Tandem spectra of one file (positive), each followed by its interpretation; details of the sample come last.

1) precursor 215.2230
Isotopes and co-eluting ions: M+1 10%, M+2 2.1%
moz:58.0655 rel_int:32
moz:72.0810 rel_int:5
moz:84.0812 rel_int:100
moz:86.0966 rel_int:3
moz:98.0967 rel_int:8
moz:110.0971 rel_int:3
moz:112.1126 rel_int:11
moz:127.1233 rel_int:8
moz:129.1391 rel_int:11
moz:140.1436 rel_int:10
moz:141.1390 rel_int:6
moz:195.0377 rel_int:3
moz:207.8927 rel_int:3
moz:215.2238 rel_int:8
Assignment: C11H27N4+; most likely C11H26N4 as [M+H]+. No structure assigned. Class: Organonitrogen compounds. It comes off at 6.8 min. Energy setting: 35.
Fragment ions: 58.0655 C3H8N+; 72.0810 C4H10N+; 84.0812 C5H10N+; 98.0967 C6H12N+; 112.1126 C7H14N+; 127.1233 C7H15N2+; 129.1391 C7H17N2+; 140.1436 C9H18N+; 141.1390 C8H17N2+; 215.2238 C11H27N4+ (precursor)
Chance of each structure for C11H26N4 [M+H]+: C=NCCCNCCCCNCCCN 0.23; 1,4,8,12-tetrazacyclopentadecane, C1CNCCCNCCNCCCNC1 0.06; 1,4,7,11-tetrazacyclopentadecane, C1CCNCCNCCNCCCNC1 0.04; none of these 0.67

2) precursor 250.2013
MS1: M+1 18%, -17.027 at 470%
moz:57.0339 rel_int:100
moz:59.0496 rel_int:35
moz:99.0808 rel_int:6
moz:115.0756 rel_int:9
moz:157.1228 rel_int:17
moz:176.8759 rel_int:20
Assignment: Best ion formula, uncertain: C12H28NO4+. It comes off at 7.0 min. Energy setting: 35.
Fragment ions: 57.0339 C3H5O+; 59.0496 C3H7O+; 99.0808 C6H11O+; 115.0756 C6H11O2+; 157.1228 C9H17O2+

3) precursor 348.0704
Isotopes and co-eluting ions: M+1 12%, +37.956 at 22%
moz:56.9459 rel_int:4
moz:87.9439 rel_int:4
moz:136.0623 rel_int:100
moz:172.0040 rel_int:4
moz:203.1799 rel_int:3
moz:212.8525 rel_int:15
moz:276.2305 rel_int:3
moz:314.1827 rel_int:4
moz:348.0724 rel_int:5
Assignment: Composition C10H15N5O7P+; not identified further. It comes off at 6.9 min. Energy setting: 35.
Fragment ions: 136.0623 C5H6N5+; 348.0724 C10H15N5O7P+ (precursor)
Chance of each structure for C10H14N5O7P [M+H]+: 2'-Adenylic acid, Nc1ncnc2c1ncn2C1OC(CO)C(O)C1OP(=O)(O)O 0.30; 3'-AMP, Nc1ncnc2c1ncn2C1OC(CO)C(OP(=O)(O)O)C1O 0.05; adenosine 5'-monophosphate, Nc1ncnc2c1ncn2C1OC(COP(=O)(O)O)C(O)C1O 0.04; none of these 0.61

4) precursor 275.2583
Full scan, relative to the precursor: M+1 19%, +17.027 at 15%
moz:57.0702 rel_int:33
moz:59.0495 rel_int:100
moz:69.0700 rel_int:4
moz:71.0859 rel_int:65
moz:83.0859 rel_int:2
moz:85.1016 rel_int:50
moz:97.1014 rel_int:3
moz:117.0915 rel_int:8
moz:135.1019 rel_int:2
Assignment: C16H35O3+; most likely C16H34O3 as [M+H]+. No structure assigned. It comes off at 6.8 min. Energy setting: 35.
Fragment ions: 57.0702 C4H9+; 59.0495 C3H7O+; 69.0700 C5H9+; 71.0859 C5H11+; 85.1016 C6H13+; 117.0915 C6H13O2+
Chance of each structure for C16H34O3 [M+H]+: 1-(1-decoxypropan-2-yloxy)propan-2-ol, CCCCCCCCCCOCC(C)OCC(C)O 0.11; CC(C)CCCC(C)CCOCC(C)OCC(C)O (in silico) 0.08; none of these 0.81

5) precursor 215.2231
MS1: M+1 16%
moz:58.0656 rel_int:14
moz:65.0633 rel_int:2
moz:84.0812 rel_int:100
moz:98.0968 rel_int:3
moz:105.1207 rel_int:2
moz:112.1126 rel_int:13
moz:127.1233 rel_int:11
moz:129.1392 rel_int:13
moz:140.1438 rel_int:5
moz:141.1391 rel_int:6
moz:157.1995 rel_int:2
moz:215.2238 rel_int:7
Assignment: C11H27N4+; most likely C11H26N4 as [M+H]+. No structure assigned. Class: Organonitrogen compounds. It comes off at 6.9 min. Energy setting: 35.
Fragment ions: 58.0656 C3H8N+; 84.0812 C5H10N+; 112.1126 C7H14N+; 127.1233 C7H15N2+; 129.1392 C7H17N2+; 140.1438 C9H18N+; 141.1391 C8H17N2+; 215.2238 C11H27N4+ (precursor)
Chance of each structure for C11H26N4 [M+H]+: C=NCCCNCCCCNCCCN 0.23; 1,4,8,12-tetrazacyclopentadecane, C1CNCCCNCCNCCCNC1 0.06; 1,4,7,11-tetrazacyclopentadecane, C1CCNCCNCCNCCCNC1 0.04; none of these 0.67

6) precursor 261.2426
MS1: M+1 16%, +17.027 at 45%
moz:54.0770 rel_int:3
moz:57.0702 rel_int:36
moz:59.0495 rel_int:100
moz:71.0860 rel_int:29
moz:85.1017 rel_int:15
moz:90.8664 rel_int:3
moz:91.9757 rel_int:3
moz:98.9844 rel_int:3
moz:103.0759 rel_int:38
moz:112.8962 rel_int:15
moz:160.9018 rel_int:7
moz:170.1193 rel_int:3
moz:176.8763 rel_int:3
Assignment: C15H33O3+; most likely C15H32O3 as [M+H]+. No structure assigned. It comes off at 7.0 min. Energy setting: 35.
Fragment ions: 57.0702 C4H9+; 59.0495 C3H7O+; 71.0860 C5H11+; 85.1017 C6H13+; 103.0759 C5H11O2+
Chance of each structure for C15H32O3 [M+H]+: 1-[2-(2-methoxyethoxy)ethoxy]decane, CCCCCCCCCCOCCOCCOC 0.45; none of these 0.55

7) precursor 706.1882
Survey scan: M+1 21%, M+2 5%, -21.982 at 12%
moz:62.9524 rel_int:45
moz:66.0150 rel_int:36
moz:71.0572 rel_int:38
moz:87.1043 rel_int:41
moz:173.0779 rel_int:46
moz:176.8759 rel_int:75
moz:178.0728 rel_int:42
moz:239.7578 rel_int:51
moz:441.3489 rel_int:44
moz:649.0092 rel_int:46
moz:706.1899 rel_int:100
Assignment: No annotation. It comes off at 7.0 min. Energy setting: 35.

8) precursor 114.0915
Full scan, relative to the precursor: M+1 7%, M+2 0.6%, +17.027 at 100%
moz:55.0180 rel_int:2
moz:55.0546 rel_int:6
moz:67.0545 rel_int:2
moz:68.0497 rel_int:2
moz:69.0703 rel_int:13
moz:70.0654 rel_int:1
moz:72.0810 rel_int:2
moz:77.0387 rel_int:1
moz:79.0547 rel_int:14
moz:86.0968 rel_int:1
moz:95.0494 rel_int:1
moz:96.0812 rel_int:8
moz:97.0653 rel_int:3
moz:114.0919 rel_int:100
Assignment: Composition C6H12NO+; not identified further. It comes off at 6.9 min. Energy setting: 35.
Fragment ions: 55.0180 C3H3O+; 55.0546 C4H7+; 67.0545 C5H7+; 68.0497 C4H6N+; 69.0703 C5H9+; 70.0654 C4H8N+; 72.0810 C4H10N+; 79.0547 C6H7+; 86.0968 C5H12N+; 96.0812 C6H10N+; 97.0653 C6H9O+; 114.0919 C6H12NO+ (precursor)

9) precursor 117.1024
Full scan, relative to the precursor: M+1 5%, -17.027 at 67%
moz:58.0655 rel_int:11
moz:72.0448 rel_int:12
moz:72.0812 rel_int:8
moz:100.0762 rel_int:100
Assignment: C5H13N2O+; most likely C5H12N2O as [M+H]+. No structure assigned. It comes off at 6.9 min. Energy setting: 35.
Fragment ions: 58.0655 C3H8N+; 72.0448 C3H6NO+; 72.0812 C4H10N+; 100.0762 C5H10NO+
Chance of each structure for C5H12N2O [M+H]+: N-monoacetylalkane-alpha,omega-diamine, CC(=O)NCCCN 0.36; N-(3-aminopropyl)-N-methylformamide, CN(C=O)CCCN 0.07; none of these 0.57

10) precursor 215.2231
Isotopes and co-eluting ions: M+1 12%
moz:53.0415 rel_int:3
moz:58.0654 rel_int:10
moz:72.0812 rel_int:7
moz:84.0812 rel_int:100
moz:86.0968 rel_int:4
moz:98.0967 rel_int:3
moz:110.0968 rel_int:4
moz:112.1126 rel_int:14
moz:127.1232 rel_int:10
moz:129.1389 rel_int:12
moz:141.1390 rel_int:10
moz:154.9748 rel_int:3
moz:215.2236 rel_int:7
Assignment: C11H27N4+; most likely C11H26N4 as [M+H]+. No structure assigned. Class: Organonitrogen compounds. It comes off at 7.0 min. Energy setting: 35.
Fragment ions: 58.0654 C3H8N+; 72.0812 C4H10N+; 84.0812 C5H10N+; 86.0968 C5H12N+; 110.0968 C7H12N+; 112.1126 C7H14N+; 127.1232 C7H15N2+; 129.1389 C7H17N2+; 141.1390 C8H17N2+; 215.2236 C11H27N4+ (precursor)
Chance of each structure for C11H26N4 [M+H]+: C=NCCCNCCCCNCCCN 0.23; 1,4,8,12-tetrazacyclopentadecane, C1CNCCCNCCNCCCNC1 0.06; 1,4,7,11-tetrazacyclopentadecane, C1CCNCCNCCNCCCNC1 0.04; none of these 0.67

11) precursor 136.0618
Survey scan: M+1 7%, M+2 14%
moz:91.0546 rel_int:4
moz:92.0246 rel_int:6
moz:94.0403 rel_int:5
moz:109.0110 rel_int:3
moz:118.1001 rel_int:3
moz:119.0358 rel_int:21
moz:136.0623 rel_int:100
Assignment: Composition C5H6N5+; not identified further. Class: Imidazopyrimidines. It comes off at 7.0 min. Energy setting: 35.
Fragment ions: 92.0246 C4H2N3+; 94.0403 C4H4N3+; 119.0358 C5H3N4+; 136.0623 C5H6N5+ (precursor)

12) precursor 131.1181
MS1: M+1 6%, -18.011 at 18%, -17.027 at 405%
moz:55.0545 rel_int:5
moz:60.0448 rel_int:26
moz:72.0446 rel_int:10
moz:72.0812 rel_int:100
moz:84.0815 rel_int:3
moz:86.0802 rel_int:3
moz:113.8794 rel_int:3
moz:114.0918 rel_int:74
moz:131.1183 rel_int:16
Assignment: [M+H]+, C6H14N2O, CC(=O)NCCCCN, N-acetylputrescine [level 2]. Compound class: Organic acids and derivatives > Carboximidic acids and derivatives. It comes off at 7.0 min. Energy setting: 35.
Fragment ions: 55.0545 C4H7+; 60.0448 C2H6NO+; 72.0446 C3H6NO+; 72.0812 C4H10N+ (piece *CCCCN); 114.0918 C6H12NO+; 131.1183 C6H15N2O+ (precursor)

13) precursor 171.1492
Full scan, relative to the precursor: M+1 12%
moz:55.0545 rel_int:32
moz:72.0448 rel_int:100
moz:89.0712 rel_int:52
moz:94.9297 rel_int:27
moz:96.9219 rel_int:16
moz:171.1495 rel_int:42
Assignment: C9H19N2O+; most likely C9H18N2O as [M+H]+. No structure assigned. It comes off at 6.9 min. Energy setting: 35.
Fragment ions: 55.0545 C4H7+; 72.0448 C3H6NO+; 89.0712 C3H9N2O+; 171.1495 C9H19N2O+ (precursor)
Chance of each structure for C9H18N2O [M+H]+: 3-Cyclohexyl-1,1-dimethylurea, CN(C)C(=O)NC1CCCCC1 0.23; N,N,4,4,6-pentamethyl-5,6-dihydro-1,3-oxazin-2-amine, CC1CC(C)(C)N=C(N(C)C)O1 0.04; none of these 0.73

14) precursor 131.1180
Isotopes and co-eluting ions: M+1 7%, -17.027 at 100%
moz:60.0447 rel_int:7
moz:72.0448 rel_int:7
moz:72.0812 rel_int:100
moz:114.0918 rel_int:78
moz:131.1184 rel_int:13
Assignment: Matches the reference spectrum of N-acetylputrescine. Formula C6H14N2O, ion [M+H]+, structure C(CCN)CNC(C)=O. It comes off at 6.9 min. Energy setting: 35.
Fragment ions: 60.0447 C2H6NO+; 72.0448 C3H6NO+; 72.0812 C4H10N+ (piece *CCCCN); 114.0918 C6H12NO+; 131.1184 C6H15N2O+ (precursor)

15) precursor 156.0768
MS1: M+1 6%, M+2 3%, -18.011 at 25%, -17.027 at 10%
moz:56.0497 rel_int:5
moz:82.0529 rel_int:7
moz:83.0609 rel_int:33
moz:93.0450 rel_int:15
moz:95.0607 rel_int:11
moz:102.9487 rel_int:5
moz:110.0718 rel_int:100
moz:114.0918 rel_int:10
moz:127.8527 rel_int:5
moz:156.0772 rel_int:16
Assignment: C6H9N3O2, seen as [M+H]+. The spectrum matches histidine, C(=O)(O)C(N)Cc1cnc[nH]1 (MSI level 2). It comes off at 6.9 min. Energy setting: 35.
Fragment ions: 83.0609 C4H7N2+ (piece *Cc1cnc[nH]1); 93.0450 C5H5N2+; 95.0607 C5H7N2+; 110.0718 C5H8N3+ histidine immonium; 156.0772 C6H10N3O2+ (precursor)

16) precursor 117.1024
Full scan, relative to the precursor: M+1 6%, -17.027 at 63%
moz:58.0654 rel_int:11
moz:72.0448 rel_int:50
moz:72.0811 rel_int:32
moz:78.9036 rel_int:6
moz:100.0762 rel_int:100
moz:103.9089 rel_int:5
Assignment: C5H13N2O+; most likely C5H12N2O as [M+H]+. No structure assigned. Class: Carboxylic acids and derivatives. It comes off at 7.0 min. Energy setting: 35.
Fragment ions: 58.0654 C3H8N+; 72.0448 C3H6NO+; 72.0811 C4H10N+; 100.0762 C5H10NO+
Chance of each structure for C5H12N2O [M+H]+: N-monoacetylalkane-alpha,omega-diamine, CC(=O)NCCCN 0.36; N-(3-aminopropyl)-N-methylformamide, CN(C=O)CCCN 0.07; none of these 0.57

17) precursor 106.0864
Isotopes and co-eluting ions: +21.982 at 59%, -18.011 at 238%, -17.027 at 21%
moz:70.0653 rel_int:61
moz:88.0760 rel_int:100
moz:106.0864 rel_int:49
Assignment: [M+H]+ of C4H11NO2: Diethanolamine, OCCNCCO. Class: Organonitrogen compounds. It comes off at 6.9 min. Energy setting: 35.
Fragment ions: 70.0653 C4H8N+; 88.0760 C4H10NO+; 106.0864 C4H12NO2+ (precursor)
Chance of each structure for C4H11NO2 [M+H]+: Diethanolamine, OCCNCCO 0.95; none of these 0.05

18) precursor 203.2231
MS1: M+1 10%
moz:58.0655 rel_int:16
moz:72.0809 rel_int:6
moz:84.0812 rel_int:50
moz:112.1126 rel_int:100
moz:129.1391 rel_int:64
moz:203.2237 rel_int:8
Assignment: Putatively Spermine (C10H26N4, [M+H]+): NCCCNCCCCNCCCN. It comes off at 6.9 min. Energy setting: 35.
Fragment ions: 58.0655 C3H8N+; 72.0809 C4H10N+; 84.0812 C5H10N+; 129.1391 C7H17N2+ (piece *CCCCNCCCN); 203.2237 C10H27N4+ (precursor)

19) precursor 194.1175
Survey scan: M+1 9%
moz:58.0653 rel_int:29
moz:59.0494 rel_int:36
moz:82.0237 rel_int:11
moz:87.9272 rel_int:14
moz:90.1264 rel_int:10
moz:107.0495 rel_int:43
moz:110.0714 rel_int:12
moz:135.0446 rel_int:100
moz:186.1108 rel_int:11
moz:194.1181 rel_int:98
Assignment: Composition C11H16NO2+; not identified further. It comes off at 6.9 min. Energy setting: 35.
Fragment ions: 58.0653 C3H8N+; 59.0494 C3H7O+; 107.0495 C7H7O+; 135.0446 C8H7O2+; 194.1181 C11H16NO2+ (precursor)
Chance of each structure for C11H16NO2 [M]+: (4-carboxyphenyl)methyl-trimethylazanium, C[N+](C)(C)Cc1ccc(C(=O)O)cc1 0.33; none of these 0.67

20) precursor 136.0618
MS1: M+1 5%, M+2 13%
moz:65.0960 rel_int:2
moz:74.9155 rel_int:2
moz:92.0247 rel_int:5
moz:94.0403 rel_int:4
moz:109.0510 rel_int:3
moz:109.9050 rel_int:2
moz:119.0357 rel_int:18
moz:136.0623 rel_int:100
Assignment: Composition C5H6N5+; not identified further. Class: Imidazopyrimidines. It comes off at 6.9 min. Energy setting: 35.
Fragment ions: 92.0247 C4H2N3+; 94.0403 C4H4N3+; 109.0510 C4H5N4+; 119.0357 C5H3N4+; 136.0623 C5H6N5+ (precursor)

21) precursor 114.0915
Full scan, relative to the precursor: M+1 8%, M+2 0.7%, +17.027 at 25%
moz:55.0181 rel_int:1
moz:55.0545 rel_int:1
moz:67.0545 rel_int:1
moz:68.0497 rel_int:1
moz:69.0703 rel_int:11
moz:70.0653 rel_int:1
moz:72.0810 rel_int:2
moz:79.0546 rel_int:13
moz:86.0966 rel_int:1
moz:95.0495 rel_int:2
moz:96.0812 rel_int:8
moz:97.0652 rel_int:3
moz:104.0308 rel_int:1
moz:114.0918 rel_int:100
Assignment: Composition C6H12NO+; not identified further. It comes off at 6.9 min. Energy setting: 35.
Fragment ions: 55.0181 C3H3O+; 55.0545 C4H7+; 67.0545 C5H7+; 68.0497 C4H6N+; 69.0703 C5H9+; 70.0653 C4H8N+; 72.0810 C4H10N+; 79.0546 C6H7+; 86.0966 C5H12N+; 96.0812 C6H10N+; 97.0652 C6H9O+; 114.0918 C6H12NO+ (precursor)

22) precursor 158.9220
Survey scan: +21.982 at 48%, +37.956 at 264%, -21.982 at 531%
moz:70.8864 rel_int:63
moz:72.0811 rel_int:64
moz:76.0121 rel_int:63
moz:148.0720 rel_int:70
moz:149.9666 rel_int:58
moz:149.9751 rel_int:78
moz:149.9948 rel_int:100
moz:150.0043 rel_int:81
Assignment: Not annotated. It comes off at 6.9 min. Energy setting: 35.

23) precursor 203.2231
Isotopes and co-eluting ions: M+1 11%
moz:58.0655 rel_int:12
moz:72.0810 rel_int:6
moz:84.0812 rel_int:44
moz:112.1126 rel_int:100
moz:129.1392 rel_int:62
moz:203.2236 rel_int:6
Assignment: [M+H]+, C10H26N4, NCCCNCCCCNCCCN, Spermine [level 2]. (Organic nitrogen compounds > Organonitrogen compounds). It comes off at 7.0 min. Energy setting: 35.
Fragment ions: 58.0655 C3H8N+; 72.0810 C4H10N+; 84.0812 C5H10N+; 129.1392 C7H17N2+ (piece *CCCCNCCCN); 203.2236 C10H27N4+ (precursor)

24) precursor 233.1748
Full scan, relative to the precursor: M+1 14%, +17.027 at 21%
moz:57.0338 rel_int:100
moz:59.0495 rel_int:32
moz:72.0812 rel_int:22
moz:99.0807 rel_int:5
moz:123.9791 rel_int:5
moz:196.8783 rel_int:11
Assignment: Composition C12H25O4+; not identified further. It comes off at 6.8 min. Energy setting: 35.
Fragment ions: 57.0338 C3H5O+; 59.0495 C3H7O+; 99.0807 C6H11O+
Chance of each structure: Tetrapropylene glycol, CC(O)COC(C)COC(C)COC(C)CO as [M+H-H2O]+ 0.04; CC(O)COC(C)COCC(C)OCC(C)O as [M+H-H2O]+ 0.03; CC=COCC(C)OCC(C)OCC(C)O as [M+H]+ 0.03; none of these 0.90

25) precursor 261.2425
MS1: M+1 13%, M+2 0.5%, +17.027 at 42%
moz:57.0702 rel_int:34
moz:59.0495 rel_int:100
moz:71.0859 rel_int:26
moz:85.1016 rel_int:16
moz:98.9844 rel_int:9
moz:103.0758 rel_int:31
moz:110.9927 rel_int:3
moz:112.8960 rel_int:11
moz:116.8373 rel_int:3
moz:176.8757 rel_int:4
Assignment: C15H33O3+; most likely C15H32O3 as [M+H]+. No structure assigned. Class: Organooxygen compounds. It comes off at 6.8 min. Energy setting: 35.
Fragment ions: 57.0702 C4H9+; 59.0495 C3H7O+; 71.0859 C5H11+; 85.1016 C6H13+; 103.0758 C5H11O2+
Chance of each structure for C15H32O3 [M+H]+: 1-[2-(2-methoxyethoxy)ethoxy]decane, CCCCCCCCCCOCCOCCOC 0.45; none of these 0.55

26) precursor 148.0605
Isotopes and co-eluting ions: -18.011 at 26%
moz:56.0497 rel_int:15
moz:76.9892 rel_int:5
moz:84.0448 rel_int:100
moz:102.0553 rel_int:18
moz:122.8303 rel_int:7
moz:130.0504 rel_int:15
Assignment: [M+H]+ of C5H9NO4: glutamic acid, NC(CCC(=O)O)C(=O)O. Class: Carboxylic acids and derivatives. It comes off at 6.9 min. Energy setting: 35.
Fragment ions: 56.0497 C3H6N+; 84.0448 C4H6NO+; 102.0553 C4H8NO2+; 130.0504 C5H8NO3+
Chance of each structure for C5H9NO4 [M+H]+: glutamic acid, NC(CCC(=O)O)C(=O)O 0.92; none of these 0.08

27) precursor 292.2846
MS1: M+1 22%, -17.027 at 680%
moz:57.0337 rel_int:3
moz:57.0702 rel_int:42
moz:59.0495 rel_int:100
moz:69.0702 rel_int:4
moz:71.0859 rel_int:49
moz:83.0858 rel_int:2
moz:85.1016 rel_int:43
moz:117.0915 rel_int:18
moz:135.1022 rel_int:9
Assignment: C16H38NO3+; most likely C16H34O3 as [M+NH4]+. No structure assigned. It comes off at 6.8 min. Energy setting: 35.
Fragment ions: 57.0702 C4H9+; 59.0495 C3H7O+; 69.0702 C5H9+; 71.0859 C5H11+; 85.1016 C6H13+; 117.0915 C6H13O2+; 135.1022 C6H15O3+

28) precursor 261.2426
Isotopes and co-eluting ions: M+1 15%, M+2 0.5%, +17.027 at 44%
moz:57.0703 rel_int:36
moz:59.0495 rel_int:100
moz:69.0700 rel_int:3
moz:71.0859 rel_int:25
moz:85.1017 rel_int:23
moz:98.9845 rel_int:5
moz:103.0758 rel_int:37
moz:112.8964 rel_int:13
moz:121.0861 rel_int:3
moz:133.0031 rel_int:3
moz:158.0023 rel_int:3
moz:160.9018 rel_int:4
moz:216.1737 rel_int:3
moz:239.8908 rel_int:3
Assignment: C15H33O3+; most likely C15H32O3 as [M+H]+. No structure assigned. Class: Organooxygen compounds. It comes off at 6.9 min. Energy setting: 35.
Fragment ions: 57.0703 C4H9+; 59.0495 C3H7O+; 71.0859 C5H11+; 85.1017 C6H13+; 103.0758 C5H11O2+
Chance of each structure for C15H32O3 [M+H]+: 1-[2-(2-methoxyethoxy)ethoxy]decane, CCCCCCCCCCOCCOCCOC 0.45; none of these 0.55

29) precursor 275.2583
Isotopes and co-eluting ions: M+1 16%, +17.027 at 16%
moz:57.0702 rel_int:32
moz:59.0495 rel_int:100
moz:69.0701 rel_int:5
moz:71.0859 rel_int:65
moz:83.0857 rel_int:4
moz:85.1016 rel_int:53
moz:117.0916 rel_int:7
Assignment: C16H35O3+; most likely C16H34O3 as [M+H]+. No structure assigned. It comes off at 6.9 min. Energy setting: 35.
Fragment ions: 57.0702 C4H9+; 59.0495 C3H7O+; 69.0701 C5H9+; 71.0859 C5H11+; 83.0857 C6H11+; 85.1016 C6H13+; 117.0916 C6H13O2+
Chance of each structure for C16H34O3 [M+H]+: 1-(1-decoxypropan-2-yloxy)propan-2-ol, CCCCCCCCCCOCC(C)OCC(C)O 0.11; CC(C)CCCC(C)CCOCC(C)OCC(C)O (in silico) 0.08; none of these 0.81

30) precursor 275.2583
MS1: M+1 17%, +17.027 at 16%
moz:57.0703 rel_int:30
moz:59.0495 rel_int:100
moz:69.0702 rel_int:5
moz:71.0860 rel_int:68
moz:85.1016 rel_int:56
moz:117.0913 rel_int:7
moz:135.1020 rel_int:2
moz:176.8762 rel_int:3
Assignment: C16H35O3+; most likely C16H34O3 as [M+H]+. No structure assigned. It comes off at 7.0 min. Energy setting: 35.
Fragment ions: 57.0703 C4H9+; 59.0495 C3H7O+; 69.0702 C5H9+; 71.0860 C5H11+; 85.1016 C6H13+; 117.0913 C6H13O2+
Chance of each structure for C16H34O3 [M+H]+: 1-(1-decoxypropan-2-yloxy)propan-2-ol, CCCCCCCCCCOCC(C)OCC(C)O 0.11; CC(C)CCCC(C)CCOCC(C)OCC(C)O (in silico) 0.08; none of these 0.81

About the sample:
Source: Vibrio cholerae
Mass spectrometer: Thermo Fusion Orbitrap
Sample metadata: genotype: wild type; strain: N16961 background; method: hilic pos; material: bacterial cells; sample source: Bacterial origin
Project: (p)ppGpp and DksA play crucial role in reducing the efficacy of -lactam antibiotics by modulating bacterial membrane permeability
